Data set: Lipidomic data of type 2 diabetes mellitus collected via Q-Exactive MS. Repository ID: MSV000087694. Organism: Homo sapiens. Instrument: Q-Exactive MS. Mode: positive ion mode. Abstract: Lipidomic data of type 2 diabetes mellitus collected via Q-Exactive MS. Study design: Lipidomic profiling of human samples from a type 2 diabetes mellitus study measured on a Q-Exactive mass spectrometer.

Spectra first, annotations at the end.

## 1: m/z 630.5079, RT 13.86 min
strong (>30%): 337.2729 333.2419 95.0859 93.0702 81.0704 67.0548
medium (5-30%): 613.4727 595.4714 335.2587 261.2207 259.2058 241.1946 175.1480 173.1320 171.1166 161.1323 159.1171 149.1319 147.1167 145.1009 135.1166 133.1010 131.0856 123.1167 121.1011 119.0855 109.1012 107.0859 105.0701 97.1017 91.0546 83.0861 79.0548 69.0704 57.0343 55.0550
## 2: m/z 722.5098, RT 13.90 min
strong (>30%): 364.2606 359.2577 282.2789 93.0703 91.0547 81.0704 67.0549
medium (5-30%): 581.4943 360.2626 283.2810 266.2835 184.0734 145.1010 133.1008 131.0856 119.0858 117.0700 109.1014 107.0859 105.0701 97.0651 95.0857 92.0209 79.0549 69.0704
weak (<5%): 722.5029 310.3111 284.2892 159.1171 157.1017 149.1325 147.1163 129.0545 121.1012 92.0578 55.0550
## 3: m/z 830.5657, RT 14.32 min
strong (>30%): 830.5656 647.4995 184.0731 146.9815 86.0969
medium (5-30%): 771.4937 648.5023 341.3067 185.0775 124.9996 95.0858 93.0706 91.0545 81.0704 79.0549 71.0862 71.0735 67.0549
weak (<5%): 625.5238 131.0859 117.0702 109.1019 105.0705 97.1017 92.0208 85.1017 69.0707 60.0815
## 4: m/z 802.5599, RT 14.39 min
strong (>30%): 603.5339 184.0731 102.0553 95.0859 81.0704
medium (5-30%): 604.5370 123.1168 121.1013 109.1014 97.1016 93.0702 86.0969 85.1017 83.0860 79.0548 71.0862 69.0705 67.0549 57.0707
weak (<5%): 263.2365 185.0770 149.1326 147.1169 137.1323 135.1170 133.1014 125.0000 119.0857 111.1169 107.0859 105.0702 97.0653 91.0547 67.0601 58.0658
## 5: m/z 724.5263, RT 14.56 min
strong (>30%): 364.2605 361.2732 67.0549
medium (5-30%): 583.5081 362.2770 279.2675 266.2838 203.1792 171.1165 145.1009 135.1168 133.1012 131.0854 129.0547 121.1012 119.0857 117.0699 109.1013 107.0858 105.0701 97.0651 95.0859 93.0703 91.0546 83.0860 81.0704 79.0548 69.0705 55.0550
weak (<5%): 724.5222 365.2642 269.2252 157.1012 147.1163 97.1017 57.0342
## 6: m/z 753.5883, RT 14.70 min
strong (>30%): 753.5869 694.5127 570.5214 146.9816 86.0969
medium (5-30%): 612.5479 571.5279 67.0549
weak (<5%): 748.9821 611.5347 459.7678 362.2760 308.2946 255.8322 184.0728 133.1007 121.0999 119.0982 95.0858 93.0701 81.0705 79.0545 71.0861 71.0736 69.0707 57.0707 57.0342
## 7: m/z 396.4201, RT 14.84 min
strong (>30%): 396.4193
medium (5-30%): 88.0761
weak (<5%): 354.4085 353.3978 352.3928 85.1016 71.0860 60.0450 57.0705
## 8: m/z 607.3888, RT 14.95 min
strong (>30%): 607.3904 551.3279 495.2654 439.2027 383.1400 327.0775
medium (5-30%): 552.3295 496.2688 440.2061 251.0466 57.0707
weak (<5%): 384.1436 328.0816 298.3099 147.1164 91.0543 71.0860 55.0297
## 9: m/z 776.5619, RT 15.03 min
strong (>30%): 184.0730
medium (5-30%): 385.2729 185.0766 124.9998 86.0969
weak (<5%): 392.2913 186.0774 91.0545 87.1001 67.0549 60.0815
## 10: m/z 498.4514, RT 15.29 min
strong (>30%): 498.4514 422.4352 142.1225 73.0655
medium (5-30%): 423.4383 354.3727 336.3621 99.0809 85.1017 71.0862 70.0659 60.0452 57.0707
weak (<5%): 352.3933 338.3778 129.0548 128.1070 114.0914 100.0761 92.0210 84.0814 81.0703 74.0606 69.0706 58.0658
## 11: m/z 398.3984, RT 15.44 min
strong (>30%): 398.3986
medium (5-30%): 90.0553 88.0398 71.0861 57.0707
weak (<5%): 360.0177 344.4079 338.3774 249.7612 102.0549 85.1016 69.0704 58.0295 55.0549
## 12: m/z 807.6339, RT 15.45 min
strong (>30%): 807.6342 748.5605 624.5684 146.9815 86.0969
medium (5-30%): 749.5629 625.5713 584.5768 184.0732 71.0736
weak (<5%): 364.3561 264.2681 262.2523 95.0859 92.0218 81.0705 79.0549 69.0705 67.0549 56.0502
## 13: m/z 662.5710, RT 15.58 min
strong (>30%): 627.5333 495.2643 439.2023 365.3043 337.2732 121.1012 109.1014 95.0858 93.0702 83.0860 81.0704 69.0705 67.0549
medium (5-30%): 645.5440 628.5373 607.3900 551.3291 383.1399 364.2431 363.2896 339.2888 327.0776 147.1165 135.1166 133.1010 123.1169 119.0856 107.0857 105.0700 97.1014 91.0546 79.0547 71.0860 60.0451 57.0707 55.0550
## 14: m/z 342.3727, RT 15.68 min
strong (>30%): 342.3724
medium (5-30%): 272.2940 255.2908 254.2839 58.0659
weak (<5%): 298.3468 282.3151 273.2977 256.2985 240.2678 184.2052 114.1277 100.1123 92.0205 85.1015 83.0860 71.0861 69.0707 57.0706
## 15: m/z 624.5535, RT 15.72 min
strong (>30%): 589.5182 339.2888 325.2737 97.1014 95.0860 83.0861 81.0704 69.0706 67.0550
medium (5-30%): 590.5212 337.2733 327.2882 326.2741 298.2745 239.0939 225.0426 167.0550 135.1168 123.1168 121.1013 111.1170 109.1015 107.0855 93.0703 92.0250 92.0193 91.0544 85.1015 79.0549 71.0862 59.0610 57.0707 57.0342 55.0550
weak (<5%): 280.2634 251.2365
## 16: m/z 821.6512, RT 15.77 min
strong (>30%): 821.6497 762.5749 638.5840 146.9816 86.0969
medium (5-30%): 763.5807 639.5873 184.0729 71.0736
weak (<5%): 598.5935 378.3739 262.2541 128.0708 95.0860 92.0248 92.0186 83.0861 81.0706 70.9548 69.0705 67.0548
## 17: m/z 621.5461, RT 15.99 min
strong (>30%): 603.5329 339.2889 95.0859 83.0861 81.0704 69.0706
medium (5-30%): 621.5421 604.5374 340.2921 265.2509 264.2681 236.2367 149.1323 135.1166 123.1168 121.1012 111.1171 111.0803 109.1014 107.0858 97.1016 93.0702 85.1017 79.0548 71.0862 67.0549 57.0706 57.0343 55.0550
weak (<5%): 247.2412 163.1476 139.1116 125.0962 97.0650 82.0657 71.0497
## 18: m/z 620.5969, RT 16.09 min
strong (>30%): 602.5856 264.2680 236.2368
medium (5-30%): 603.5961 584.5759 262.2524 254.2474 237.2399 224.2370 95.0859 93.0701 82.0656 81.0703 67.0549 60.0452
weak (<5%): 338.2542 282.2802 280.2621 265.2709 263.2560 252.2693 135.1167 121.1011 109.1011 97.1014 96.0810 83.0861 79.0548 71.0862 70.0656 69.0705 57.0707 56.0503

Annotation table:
1 (630.5079): Level 3: DG 36:6 | C39H64O5 | [M+NH4]+. Only the total of carbons and double bonds is known.
2 (722.5098): The ion is C41H73NO7P+. Likely class: Glycerophospholipids. Estimated probability 1.00.
3 (830.5657): The ion is C46H82NNaO8P+. Estimated probability 0.92.
4 (802.5599): Ion C43H81NO10P+, likely [M+H]+ of C43H80NO10P; structure open. Likely class: Glycerophospholipids. Estimated probability 0.93.
Chance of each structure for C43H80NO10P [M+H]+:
- CCCCCC=CCC=CCCCCCCCC(=O)OC(COC(=O)CCCCCCCCCCCCCCCCC)COP(=O)(O)OCCNCC(=O)O 44%
- CCCCCCCCC=CCCCCCCCC(=O)OCC(COP(=O)(O)OCC(NC)C(=O)O)OC(=O)CCCCCCCC=CCCCCCCCC 7%
- CCCCCCCCC=CCCCCCCCC(=O)OCC(COP(=O)(O)OC(C)C(N)C(=O)O)OC(=O)CCCCCCCC=CCCCCCCCC 3%
- CCCCCCCCC=CCCCCCCCC(=O)OCC(COP(=O)(O)OCC(N)C(=O)OC)OC(=O)CCCCCCCC=CCCCCCCCC 3%
- other 43%
5 (724.5263): The ion is C41H75NO7P+. Likely class: Glycerophospholipids.
6 (753.5883): Lipid SM 36:1;O2 (C41H83N2O6P, [M+Na]+); chains and positions are not fixed.
7 (396.4201): The ion is C26H54NO+.
Chance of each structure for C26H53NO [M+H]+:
- N-tetracosylacetamide, CCCCCCCCCCCCCCCCCCCCCCCCNC(C)=O 38%
- other 62%
8 (607.3888): Ion C38H56O4P+, likely [M+H]+ of C38H55O4P; structure open. Likely class: Organic phosphoric acids and derivatives.
Chance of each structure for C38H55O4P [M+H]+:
- CC(C)(C)c1ccc(OP(=O)(Oc2ccc(C(C)(C)C)cc2C(C)(C)C)Oc2ccc(C(C)(C)C)cc2C(C)(C)C)cc1 (in silico) 15%
- (2-tert-butylphenyl) bis(2,4-ditert-butylphenyl) phosphate, CC(C)(C)c1ccc(OP(=O)(Oc2ccccc2C(C)(C)C)Oc2ccc(C(C)(C)C)cc2C(C)(C)C)c(C(C)(C)C)c1 14%
- other 71%
9 (776.5619): Best ion formula, uncertain: C45H79NO7P+.
10 (498.4514): The ion is C30H60NO4+.
11 (398.3984): Ion C25H52NO2+, likely [M+H]+ of C25H51NO2; structure open.
12 (807.6339): Lipid SM 40:2;O2 (C45H89N2O6P, [M+Na]+); chains and positions are not fixed.
13 (662.5710): The ion is C41H76NO5+.
14 (342.3727): The ion is C22H48NO+. Likely class: Organonitrogen compounds.
15 (624.5535): Lipid: DG 17:1_18:1 (C38H70O5, [M+NH4]+).
16 (821.6512): Ion C46H91N2NaO6P+, likely [M+Na]+ of C46H91N2O6P; structure open. Likely class: Sphingolipids.
17 (621.5461): Best ion formula, uncertain: C39H73O5+.
18 (620.5969): [M+H]+ of Cer 40:2;O2, C40H77NO3 (rule-based lipid annotation). Sum composition; the individual chains are not resolved.
